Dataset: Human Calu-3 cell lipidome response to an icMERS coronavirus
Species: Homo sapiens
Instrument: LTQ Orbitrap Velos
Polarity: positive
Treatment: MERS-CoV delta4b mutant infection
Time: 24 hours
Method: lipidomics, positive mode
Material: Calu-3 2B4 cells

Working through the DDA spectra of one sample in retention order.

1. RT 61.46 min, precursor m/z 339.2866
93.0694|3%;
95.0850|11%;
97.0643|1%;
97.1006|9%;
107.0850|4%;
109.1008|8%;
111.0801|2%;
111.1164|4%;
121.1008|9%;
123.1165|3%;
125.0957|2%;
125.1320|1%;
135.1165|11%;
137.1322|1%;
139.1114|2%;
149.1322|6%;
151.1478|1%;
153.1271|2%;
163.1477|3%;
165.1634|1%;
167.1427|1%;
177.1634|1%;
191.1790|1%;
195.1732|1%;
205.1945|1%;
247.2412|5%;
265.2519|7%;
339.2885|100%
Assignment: Ion formula C21H39O3+; adduct and structure open. Estimated probability 1.00.
Peaks: 339.2885 C21H39O3+ precursor; 265.2519 C18H33O+ (C3H6O2 lost); 247.2412 C18H31+ (C3H8O3 lost); 205.1945 C15H25+; 195.1732 C13H23O+; 191.1790 C14H23+; 177.1634 C13H21+; 167.1427 C11H19O+; 165.1634 C12H21+; 163.1477 C12H19+; 153.1271 C10H17O+; 151.1478 C11H19+; 149.1322 C11H17+; 139.1114 C9H15O+; 137.1322 C10H17+; 135.1165 C10H15+; 125.1320 C9H17+; 125.0957 C8H13O+; 123.1165 C9H15+; 121.1008 C9H13+; 111.1164 C8H15+; 111.0801 C7H11O+; 109.1008 C8H13+; 107.0850 C8H11+; 97.1006 C7H13+; 97.0643 C6H9O+; 95.0850 C7H11+; 93.0694 C7H9+

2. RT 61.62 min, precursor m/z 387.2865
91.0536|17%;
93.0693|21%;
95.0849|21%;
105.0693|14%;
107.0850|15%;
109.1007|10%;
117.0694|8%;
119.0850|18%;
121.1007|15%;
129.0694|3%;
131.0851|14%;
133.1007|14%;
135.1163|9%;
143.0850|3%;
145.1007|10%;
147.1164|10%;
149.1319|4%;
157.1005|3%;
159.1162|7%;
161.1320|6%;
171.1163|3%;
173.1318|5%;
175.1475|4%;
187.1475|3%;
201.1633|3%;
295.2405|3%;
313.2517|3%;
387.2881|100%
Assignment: Ion formula C25H39O3+; adduct and structure open. Estimated probability 0.99.
Peaks: 387.2881 C25H39O3+ precursor; 313.2517 C22H33O+ (C3H6O2 lost); 295.2405 C22H31+ (C3H8O3 lost); 201.1633 C15H21+; 187.1475 C14H19+; 175.1475 C13H19+; 173.1318 C13H17+; 171.1163 C13H15+; 161.1320 C12H17+; 159.1162 C12H15+; 157.1005 C12H13+; 149.1319 C11H17+; 147.1164 C11H15+; 145.1007 C11H13+; 143.0850 C11H11+; 135.1163 C10H15+; 133.1007 C10H13+; 131.0851 C10H11+; 129.0694 C10H9+; 121.1007 C9H13+; 119.0850 C9H11+; 117.0694 C9H9+; 109.1007 C8H13+; 107.0850 C8H11+; 105.0693 C8H9+; 95.0849 C7H11+; 93.0693 C7H9+; 91.0536 C7H7+

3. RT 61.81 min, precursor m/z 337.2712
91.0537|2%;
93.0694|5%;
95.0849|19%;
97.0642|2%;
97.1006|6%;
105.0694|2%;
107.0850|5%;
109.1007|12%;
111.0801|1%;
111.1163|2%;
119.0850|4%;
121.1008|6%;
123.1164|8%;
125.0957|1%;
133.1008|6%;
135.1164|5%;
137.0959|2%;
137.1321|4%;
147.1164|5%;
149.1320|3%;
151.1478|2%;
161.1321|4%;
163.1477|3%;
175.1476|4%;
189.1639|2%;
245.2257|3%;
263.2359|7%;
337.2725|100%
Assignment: Ion formula C21H37O3+; adduct and structure open. Estimated probability 1.00.
Peaks: 337.2725 C21H37O3+ precursor; 263.2359 C18H31O+ (C3H6O2 lost); 245.2257 C18H29+ (C3H8O3 lost); 189.1639 C14H21+; 175.1476 C13H19+; 163.1477 C12H19+; 161.1321 C12H17+; 151.1478 C11H19+; 149.1320 C11H17+; 147.1164 C11H15+; 137.1321 C10H17+; 137.0959 C9H13O+; 135.1164 C10H15+; 133.1008 C10H13+; 125.0957 C8H13O+; 123.1164 C9H15+; 121.1008 C9H13+; 119.0850 C9H11+; 111.1163 C8H15+; 111.0801 C7H11O+; 109.1007 C8H13+; 107.0850 C8H11+; 105.0694 C8H9+; 97.1006 C7H13+; 97.0642 C6H9O+; 95.0849 C7H11+; 93.0694 C7H9+; 91.0537 C7H7+

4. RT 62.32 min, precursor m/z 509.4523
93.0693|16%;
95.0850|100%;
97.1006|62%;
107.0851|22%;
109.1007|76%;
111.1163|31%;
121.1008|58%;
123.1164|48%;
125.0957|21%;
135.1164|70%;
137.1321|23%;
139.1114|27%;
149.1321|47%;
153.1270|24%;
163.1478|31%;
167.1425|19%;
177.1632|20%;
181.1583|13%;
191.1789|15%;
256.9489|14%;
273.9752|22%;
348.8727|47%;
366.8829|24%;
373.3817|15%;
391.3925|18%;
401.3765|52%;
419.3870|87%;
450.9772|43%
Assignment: Ion formula C32H61O4+; adduct and structure open. Estimated probability 0.92.
Peaks: 419.3870 C28H51O2+ (C4H10O2 lost); 391.3925 C27H51O+; 373.3817 C27H49+; 191.1789 C14H23+; 181.1583 C12H21O+; 177.1632 C13H21+; 167.1425 C11H19O+; 163.1478 C12H19+; 153.1270 C10H17O+; 149.1321 C11H17+; 139.1114 C9H15O+; 137.1321 C10H17+; 135.1164 C10H15+; 125.0957 C8H13O+; 123.1164 C9H15+; 121.1008 C9H13+; 111.1163 C8H15+; 109.1007 C8H13+; 107.0851 C8H11+; 97.1006 C7H13+; 95.0850 C7H11+; 93.0693 C7H9+

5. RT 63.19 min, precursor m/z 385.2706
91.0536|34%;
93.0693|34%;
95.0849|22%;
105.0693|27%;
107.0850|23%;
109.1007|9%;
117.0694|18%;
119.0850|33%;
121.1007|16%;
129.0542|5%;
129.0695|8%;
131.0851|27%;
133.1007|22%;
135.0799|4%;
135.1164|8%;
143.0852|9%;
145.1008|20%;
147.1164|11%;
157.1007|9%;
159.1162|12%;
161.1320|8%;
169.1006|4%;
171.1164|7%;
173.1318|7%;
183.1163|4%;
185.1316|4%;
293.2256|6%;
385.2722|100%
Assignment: Ion formula C25H37O3+; adduct and structure open. Estimated probability 1.00.
Peaks: 385.2722 C25H37O3+ precursor; 293.2256 C22H29+ (C3H8O3 lost); 185.1316 C14H17+; 183.1163 C14H15+; 173.1318 C13H17+; 171.1164 C13H15+; 169.1006 C13H13+; 161.1320 C12H17+; 159.1162 C12H15+; 157.1007 C12H13+; 147.1164 C11H15+; 145.1008 C11H13+; 143.0852 C11H11+; 135.1164 C10H15+; 135.0799 C9H11O+; 133.1007 C10H13+; 131.0851 C10H11+; 129.0695 C10H9+; 129.0542 C6H9O3+; 121.1007 C9H13+; 119.0850 C9H11+; 117.0694 C9H9+; 109.1007 C8H13+; 107.0850 C8H11+; 105.0693 C8H9+; 95.0849 C7H11+; 93.0693 C7H9+; 91.0536 C7H7+

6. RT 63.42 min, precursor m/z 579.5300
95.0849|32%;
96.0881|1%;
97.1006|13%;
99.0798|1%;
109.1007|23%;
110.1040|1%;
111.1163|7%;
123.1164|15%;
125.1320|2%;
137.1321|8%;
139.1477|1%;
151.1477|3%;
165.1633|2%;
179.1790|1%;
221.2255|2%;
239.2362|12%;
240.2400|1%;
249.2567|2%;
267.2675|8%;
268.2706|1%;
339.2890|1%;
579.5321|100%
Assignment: Ion formula C37H71O4+; adduct and structure open. Likely class: Glycerolipids. Estimated probability 1.00.
Peaks: 579.5321 C37H71O4+ precursor; 267.2675 C18H35O+; 249.2567 C18H33+; 239.2362 C16H31O+; 221.2255 C16H29+; 165.1633 C12H21+; 151.1477 C11H19+; 137.1321 C10H17+; 125.1320 C9H17+; 123.1164 C9H15+; 111.1163 C8H15+; 109.1007 C8H13+; 97.1006 C7H13+; 95.0849 C7H11+

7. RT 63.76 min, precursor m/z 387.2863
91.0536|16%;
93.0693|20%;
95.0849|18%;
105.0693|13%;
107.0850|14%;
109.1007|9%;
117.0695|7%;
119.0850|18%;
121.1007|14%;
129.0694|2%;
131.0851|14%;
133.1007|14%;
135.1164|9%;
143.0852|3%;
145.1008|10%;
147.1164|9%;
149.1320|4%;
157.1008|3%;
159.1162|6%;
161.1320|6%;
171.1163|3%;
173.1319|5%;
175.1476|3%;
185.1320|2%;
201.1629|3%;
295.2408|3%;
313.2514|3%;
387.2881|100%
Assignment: Ion formula C25H39O3+; adduct and structure open. Estimated probability 0.99.
Peaks: 387.2881 C25H39O3+ precursor; 313.2514 C22H33O+ (C3H6O2 lost); 295.2408 C22H31+ (C3H8O3 lost); 201.1629 C15H21+; 185.1320 C14H17+; 175.1476 C13H19+; 173.1319 C13H17+; 171.1163 C13H15+; 161.1320 C12H17+; 159.1162 C12H15+; 157.1008 C12H13+; 149.1320 C11H17+; 147.1164 C11H15+; 145.1008 C11H13+; 143.0852 C11H11+; 135.1164 C10H15+; 133.1007 C10H13+; 131.0851 C10H11+; 129.0694 C10H9+; 121.1007 C9H13+; 119.0850 C9H11+; 117.0695 C9H9+; 109.1007 C8H13+; 107.0850 C8H11+; 105.0693 C8H9+; 95.0849 C7H11+; 93.0693 C7H9+; 91.0536 C7H7+

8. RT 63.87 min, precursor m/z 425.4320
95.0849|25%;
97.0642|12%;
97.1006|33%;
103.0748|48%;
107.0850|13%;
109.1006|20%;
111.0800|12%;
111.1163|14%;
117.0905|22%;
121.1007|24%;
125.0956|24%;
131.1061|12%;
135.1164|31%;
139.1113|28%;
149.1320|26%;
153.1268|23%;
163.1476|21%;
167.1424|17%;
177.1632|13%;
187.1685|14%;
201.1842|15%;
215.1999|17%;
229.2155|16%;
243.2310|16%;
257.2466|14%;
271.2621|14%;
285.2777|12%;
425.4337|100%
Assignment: Ion formula C28H57O2+; adduct and structure open. Estimated probability 0.98.
Peaks: 425.4337 C28H57O2+ precursor; 285.2777 C18H37O2+; 271.2621 C17H35O2+; 257.2466 C16H33O2+; 243.2310 C15H31O2+; 229.2155 C14H29O2+; 215.1999 C13H27O2+; 201.1842 C12H25O2+; 187.1685 C11H23O2+; 177.1632 C13H21+; 167.1424 C11H19O+; 163.1476 C12H19+; 153.1268 C10H17O+; 149.1320 C11H17+; 139.1113 C9H15O+; 135.1164 C10H15+; 131.1061 C7H15O2+; 125.0956 C8H13O+; 121.1007 C9H13+; 117.0905 C6H13O2+; 111.1163 C8H15+; 111.0800 C7H11O+; 109.1006 C8H13+; 107.0850 C8H11+; 103.0748 C5H11O2+; 97.1006 C7H13+; 97.0642 C6H9O+; 95.0849 C7H11+

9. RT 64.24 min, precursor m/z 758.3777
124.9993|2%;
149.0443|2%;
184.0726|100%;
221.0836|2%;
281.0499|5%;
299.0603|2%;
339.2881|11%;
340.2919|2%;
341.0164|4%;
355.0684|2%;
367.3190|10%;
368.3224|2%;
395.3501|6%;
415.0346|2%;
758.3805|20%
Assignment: C41H50F2N7O5+ fits the precursor and fragments; [M+H]+ of C41H49F2N7O5. Structure not assigned.
Peaks: 758.3805 C41H50F2N7O5+ precursor; 339.2881 C21H39O3+

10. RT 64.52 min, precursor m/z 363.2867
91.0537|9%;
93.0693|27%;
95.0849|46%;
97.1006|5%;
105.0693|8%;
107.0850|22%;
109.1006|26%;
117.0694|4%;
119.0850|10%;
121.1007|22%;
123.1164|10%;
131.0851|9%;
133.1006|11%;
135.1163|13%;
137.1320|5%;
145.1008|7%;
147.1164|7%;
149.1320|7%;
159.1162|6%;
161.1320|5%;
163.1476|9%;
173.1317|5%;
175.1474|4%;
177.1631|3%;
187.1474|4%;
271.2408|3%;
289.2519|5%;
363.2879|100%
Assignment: [M+H-H2O]+ of MG 20:3, C23H40O4. Estimated probability 0.93.
Peaks: 363.2879 C23H39O3+ precursor; 289.2519 C20H33O+ (C3H6O2 lost); 271.2408 C20H31+ (C3H8O3 lost); 187.1474 C14H19+; 177.1631 C13H21+; 175.1474 C13H19+; 173.1317 C13H17+; 163.1476 C12H19+; 161.1320 C12H17+; 159.1162 C12H15+; 149.1320 C11H17+; 147.1164 C11H15+; 145.1008 C11H13+; 137.1320 C10H17+; 135.1163 C10H15+; 133.1006 C10H13+; 131.0851 C10H11+; 123.1164 C9H15+; 121.1007 C9H13+; 119.0850 C9H11+; 117.0694 C9H9+; 109.1006 C8H13+; 107.0850 C8H11+; 105.0693 C8H9+; 97.1006 C7H13+; 95.0849 C7H11+; 93.0693 C7H9+; 91.0537 C7H7+

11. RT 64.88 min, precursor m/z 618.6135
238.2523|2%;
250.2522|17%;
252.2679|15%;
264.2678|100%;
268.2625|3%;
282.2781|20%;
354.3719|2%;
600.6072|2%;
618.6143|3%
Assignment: Level 3: Cer 18:1;O2/23:0 | C41H81NO3 | [M+H-H2O]+.
Peaks: 618.6143 C41H80NO2+ precursor; 282.2781 C18H36NO+; 264.2678 C18H34N+; 252.2679 C17H34N+; 250.2522 C17H32N+

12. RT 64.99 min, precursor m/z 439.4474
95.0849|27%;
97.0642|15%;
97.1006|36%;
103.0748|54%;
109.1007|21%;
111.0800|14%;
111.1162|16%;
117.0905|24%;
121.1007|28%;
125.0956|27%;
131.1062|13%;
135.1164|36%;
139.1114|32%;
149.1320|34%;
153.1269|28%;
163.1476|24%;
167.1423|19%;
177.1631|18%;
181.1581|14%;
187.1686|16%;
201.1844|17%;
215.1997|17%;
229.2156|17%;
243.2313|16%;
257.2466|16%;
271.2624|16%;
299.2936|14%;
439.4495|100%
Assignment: Ion formula C29H59O2+; adduct and structure open. Likely class: Fatty Acyls. Estimated probability 0.95.
Peaks: 439.4495 C29H59O2+ precursor; 299.2936 C19H39O2+; 271.2624 C17H35O2+; 257.2466 C16H33O2+; 243.2313 C15H31O2+; 229.2156 C14H29O2+; 215.1997 C13H27O2+; 201.1844 C12H25O2+; 187.1686 C11H23O2+; 181.1581 C12H21O+; 177.1631 C13H21+; 167.1423 C11H19O+; 163.1476 C12H19+; 153.1269 C10H17O+; 149.1320 C11H17+; 139.1114 C9H15O+; 135.1164 C10H15+; 131.1062 C7H15O2+; 125.0956 C8H13O+; 121.1007 C9H13+; 117.0905 C6H13O2+; 111.1162 C8H15+; 111.0800 C7H11O+; 109.1007 C8H13+; 103.0748 C5H11O2+; 97.1006 C7H13+; 97.0642 C6H9O+; 95.0849 C7H11+

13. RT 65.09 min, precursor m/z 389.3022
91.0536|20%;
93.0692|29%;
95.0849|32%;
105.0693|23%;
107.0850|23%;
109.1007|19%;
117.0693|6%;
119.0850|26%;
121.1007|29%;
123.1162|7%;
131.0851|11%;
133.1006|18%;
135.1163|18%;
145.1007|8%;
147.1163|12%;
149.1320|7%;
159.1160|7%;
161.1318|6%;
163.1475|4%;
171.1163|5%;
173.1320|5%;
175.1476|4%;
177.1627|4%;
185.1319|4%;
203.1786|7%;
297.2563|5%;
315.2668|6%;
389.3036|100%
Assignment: Ion formula C25H41O3+; adduct and structure open. Estimated probability 1.00.
Peaks: 389.3036 C25H41O3+ precursor; 315.2668 C22H35O+ (C3H6O2 lost); 297.2563 C22H33+ (C3H8O3 lost); 203.1786 C15H23+; 185.1319 C14H17+; 177.1627 C13H21+; 175.1476 C13H19+; 173.1320 C13H17+; 171.1163 C13H15+; 163.1475 C12H19+; 161.1318 C12H17+; 159.1160 C12H15+; 149.1320 C11H17+; 147.1163 C11H15+; 145.1007 C11H13+; 135.1163 C10H15+; 133.1006 C10H13+; 131.0851 C10H11+; 123.1162 C9H15+; 121.1007 C9H13+; 119.0850 C9H11+; 117.0693 C9H9+; 109.1007 C8H13+; 107.0850 C8H11+; 105.0693 C8H9+; 95.0849 C7H11+; 93.0692 C7H9+; 91.0536 C7H7+

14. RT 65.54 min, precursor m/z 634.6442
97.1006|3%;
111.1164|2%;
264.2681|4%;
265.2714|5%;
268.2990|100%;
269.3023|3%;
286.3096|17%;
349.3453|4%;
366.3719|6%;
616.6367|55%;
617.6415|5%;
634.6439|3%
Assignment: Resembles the [M+H-H2O]+ spectrum of Cer 42:2;O2 (m/z 630.6184); the precursor differs by +H4. (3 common, 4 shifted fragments) That gives C42H84NO2+. Suggests four more hydrogens. The scaffold is a hypothesis.
Peaks: 634.6439 C42H84NO2+ precursor; 616.6367 C42H82NO+ (H2O lost); 286.3096 C18H40NO+; 268.2990 C18H38N+; 264.2681 C18H34N+

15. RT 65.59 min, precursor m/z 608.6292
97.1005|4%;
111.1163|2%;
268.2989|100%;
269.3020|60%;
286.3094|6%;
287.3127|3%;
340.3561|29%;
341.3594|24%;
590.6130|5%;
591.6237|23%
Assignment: Ion C40H82NO2+, likely [M+H]+ of C40H81NO2; structure open. Estimated probability 0.98.
Ranked candidates for C40H81NO2 [M+H]+: N-[(2S,3R)-3-hydroxyoctadecan-2-yl]docosanamide, CCCCCCCCCCCCCCCCCCCCCC(=O)NC(C)C(O)CCCCCCCCCCCCCCC (0.22); CCCCCCCCCCCCCCCCCCCCCC(=O)NC(CO)CCCCCCCCCCCCCCCC (in silico) (0.03); none of these (0.75)
Peaks: 340.3561 C22H46NO+; 286.3094 C18H40NO+; 268.2989 C18H38N+

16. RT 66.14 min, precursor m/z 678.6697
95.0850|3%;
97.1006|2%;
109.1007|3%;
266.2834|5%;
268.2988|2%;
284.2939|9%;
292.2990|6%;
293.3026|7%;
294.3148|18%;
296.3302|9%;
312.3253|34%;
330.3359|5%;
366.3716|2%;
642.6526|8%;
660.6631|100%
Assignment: Ion C44H88NO3+, likely [M+H]+ of C44H87NO3; structure open. Likely class: Sphingolipids. Estimated probability 0.99.
Peaks: 660.6631 C44H86NO2+ (H2O lost); 642.6526 C44H84NO+ (2 H2O lost); 330.3359 C20H44NO2+; 312.3253 C20H42NO+; 296.3302 C20H42N+; 294.3148 C20H40N+; 292.2990 C20H38N+; 284.2939 C18H38NO+; 266.2834 C18H36N+

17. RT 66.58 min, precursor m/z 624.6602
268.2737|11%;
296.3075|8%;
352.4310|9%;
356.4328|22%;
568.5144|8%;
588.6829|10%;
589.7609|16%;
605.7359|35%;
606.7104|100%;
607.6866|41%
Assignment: No annotation.

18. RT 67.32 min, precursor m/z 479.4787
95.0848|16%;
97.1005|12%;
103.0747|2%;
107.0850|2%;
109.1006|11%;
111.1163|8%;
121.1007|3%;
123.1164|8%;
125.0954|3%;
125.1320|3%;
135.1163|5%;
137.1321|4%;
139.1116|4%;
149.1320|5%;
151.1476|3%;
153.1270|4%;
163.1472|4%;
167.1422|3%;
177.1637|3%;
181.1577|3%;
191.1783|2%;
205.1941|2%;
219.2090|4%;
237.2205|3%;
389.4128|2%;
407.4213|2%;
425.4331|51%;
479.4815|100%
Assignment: Best ion formula, uncertain: C32H63O2+. Estimated probability 0.58.
Peaks: 479.4815 C32H63O2+ precursor; 425.4331 C28H57O2+ (C4H6 lost); 389.4128 C28H53+ (C4H10O2 lost); 237.2205 C16H29O+; 219.2090 C16H27+; 191.1783 C14H23+; 181.1577 C12H21O+; 177.1637 C13H21+; 167.1422 C11H19O+; 163.1472 C12H19+; 153.1270 C10H17O+; 151.1476 C11H19+; 149.1320 C11H17+; 139.1116 C9H15O+; 137.1321 C10H17+; 135.1163 C10H15+; 125.1320 C9H17+; 125.0954 C8H13O+; 123.1164 C9H15+; 121.1007 C9H13+; 111.1163 C8H15+; 109.1006 C8H13+; 97.1005 C7H13+; 95.0848 C7H11+

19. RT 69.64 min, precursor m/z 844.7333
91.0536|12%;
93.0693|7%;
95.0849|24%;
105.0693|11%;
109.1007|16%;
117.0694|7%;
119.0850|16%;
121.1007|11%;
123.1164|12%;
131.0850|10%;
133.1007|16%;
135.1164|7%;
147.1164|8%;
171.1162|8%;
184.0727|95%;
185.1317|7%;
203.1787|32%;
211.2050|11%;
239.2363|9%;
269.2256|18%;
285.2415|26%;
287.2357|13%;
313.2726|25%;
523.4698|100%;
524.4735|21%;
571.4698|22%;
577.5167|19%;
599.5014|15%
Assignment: [M+NH4]+ of TG 50:4, C53H94O6 (rule-based lipid annotation).
Peaks: 599.5014 C39H67O4+; 577.5167 C37H69O4+; 571.4698 C37H63O4+; 523.4698 C33H63O4+; 313.2726 C19H37O3+; 287.2357 C20H31O+; 285.2415 C17H33O3+; 269.2256 C20H29+; 239.2363 C16H31O+; 211.2050 C14H27O+; 203.1787 C15H23+; 185.1317 C14H17+; 171.1162 C13H15+; 147.1164 C11H15+; 135.1164 C10H15+; 133.1007 C10H13+; 131.0850 C10H11+; 123.1164 C9H15+; 121.1007 C9H13+; 119.0850 C9H11+; 117.0694 C9H9+; 109.1007 C8H13+; 105.0693 C8H9+; 95.0849 C7H11+; 93.0693 C7H9+; 91.0536 C7H7+

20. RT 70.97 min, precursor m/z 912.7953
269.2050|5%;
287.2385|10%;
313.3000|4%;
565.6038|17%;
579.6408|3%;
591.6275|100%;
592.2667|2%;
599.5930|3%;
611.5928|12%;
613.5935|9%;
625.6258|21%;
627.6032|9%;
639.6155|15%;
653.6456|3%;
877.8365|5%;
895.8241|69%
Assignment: Ion formula C58H106NO6+; adduct and structure open. Likely class: Glycerolipids. Estimated probability 0.95.
Peaks: 627.6032 C43H79O2+; 625.6258 C44H81O+; 611.5928 C39H79O4+

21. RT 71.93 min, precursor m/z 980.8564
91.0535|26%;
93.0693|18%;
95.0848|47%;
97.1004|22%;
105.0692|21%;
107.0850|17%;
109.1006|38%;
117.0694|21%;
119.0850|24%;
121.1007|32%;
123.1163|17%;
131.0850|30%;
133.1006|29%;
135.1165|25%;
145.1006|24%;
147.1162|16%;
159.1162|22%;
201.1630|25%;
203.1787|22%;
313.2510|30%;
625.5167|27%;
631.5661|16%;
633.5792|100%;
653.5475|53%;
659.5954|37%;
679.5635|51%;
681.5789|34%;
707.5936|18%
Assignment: Level 3: TG 60:6 | C63H110O6 | [M+NH4]+.
Peaks: 707.5936 C47H79O4+; 681.5789 C45H77O4+; 679.5635 C45H75O4+; 659.5954 C43H79O4+; 653.5475 C43H73O4+; 633.5792 C41H77O4+; 625.5167 C41H69O4+; 313.2510 C22H33O+; 203.1787 C15H23+; 201.1630 C15H21+; 159.1162 C12H15+; 147.1162 C11H15+; 145.1006 C11H13+; 135.1165 C10H15+; 133.1006 C10H13+; 131.0850 C10H11+; 123.1163 C9H15+; 121.1007 C9H13+; 119.0850 C9H11+; 117.0694 C9H9+; 109.1006 C8H13+; 107.0850 C8H11+; 105.0692 C8H9+; 97.1004 C7H13+; 95.0848 C7H11+; 93.0693 C7H9+; 91.0535 C7H7+

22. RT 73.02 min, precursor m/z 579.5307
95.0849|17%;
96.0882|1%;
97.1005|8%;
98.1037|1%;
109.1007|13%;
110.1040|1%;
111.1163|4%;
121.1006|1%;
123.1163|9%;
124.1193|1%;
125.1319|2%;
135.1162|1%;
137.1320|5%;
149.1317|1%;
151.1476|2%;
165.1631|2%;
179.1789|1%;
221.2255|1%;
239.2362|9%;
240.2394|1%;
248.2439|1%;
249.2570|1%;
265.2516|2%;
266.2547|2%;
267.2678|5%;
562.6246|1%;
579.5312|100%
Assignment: Ion formula C37H71O4+; adduct and structure open. Likely class: Glycerolipids. Estimated probability 1.00.
Peaks: 579.5312 C37H71O4+ precursor; 267.2678 C18H35O+; 265.2516 C18H33O+; 249.2570 C18H33+; 239.2362 C16H31O+; 221.2255 C16H29+; 179.1789 C13H23+; 165.1631 C12H21+; 151.1476 C11H19+; 149.1317 C11H17+; 137.1320 C10H17+; 135.1162 C10H15+; 125.1319 C9H17+; 123.1163 C9H15+; 121.1006 C9H13+; 111.1163 C8H15+; 109.1007 C8H13+; 97.1005 C7H13+; 95.0849 C7H11+

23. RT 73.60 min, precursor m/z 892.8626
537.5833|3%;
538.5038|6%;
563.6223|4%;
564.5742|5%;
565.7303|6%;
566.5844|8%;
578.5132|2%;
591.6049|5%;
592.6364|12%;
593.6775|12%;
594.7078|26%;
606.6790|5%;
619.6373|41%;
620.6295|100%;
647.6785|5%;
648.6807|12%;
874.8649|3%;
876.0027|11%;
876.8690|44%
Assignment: Ion formula C57H114NO5+; adduct and structure open. Estimated probability 0.94.
Peaks: 620.6295 C41H82NO2+; 619.6373 C42H83O2+; 592.6364 C40H82NO+; 591.6049 C40H79O2+; 566.5844 C37H76NO2+

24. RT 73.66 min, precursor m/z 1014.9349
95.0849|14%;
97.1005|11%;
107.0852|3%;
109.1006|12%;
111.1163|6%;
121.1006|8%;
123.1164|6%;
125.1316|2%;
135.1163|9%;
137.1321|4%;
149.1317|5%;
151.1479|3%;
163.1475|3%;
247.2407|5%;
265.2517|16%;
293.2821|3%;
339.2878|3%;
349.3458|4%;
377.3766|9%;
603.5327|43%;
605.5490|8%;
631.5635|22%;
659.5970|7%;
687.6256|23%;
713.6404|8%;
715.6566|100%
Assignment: triacylglycerol; TG 62:3; C65H120O6; [M+NH4]+.
Peaks: 715.6566 C47H87O4+; 713.6404 C47H85O4+; 687.6256 C45H83O4+; 659.5970 C43H79O4+; 631.5635 C41H75O4+; 605.5490 C39H73O4+; 603.5327 C39H71O4+; 377.3766 C26H49O+; 349.3458 C24H45O+; 265.2517 C18H33O+; 247.2407 C18H31+; 149.1317 C11H17+; 135.1163 C10H15+; 123.1164 C9H15+; 121.1006 C9H13+; 111.1163 C8H15+; 109.1006 C8H13+; 97.1005 C7H13+; 95.0849 C7H11+
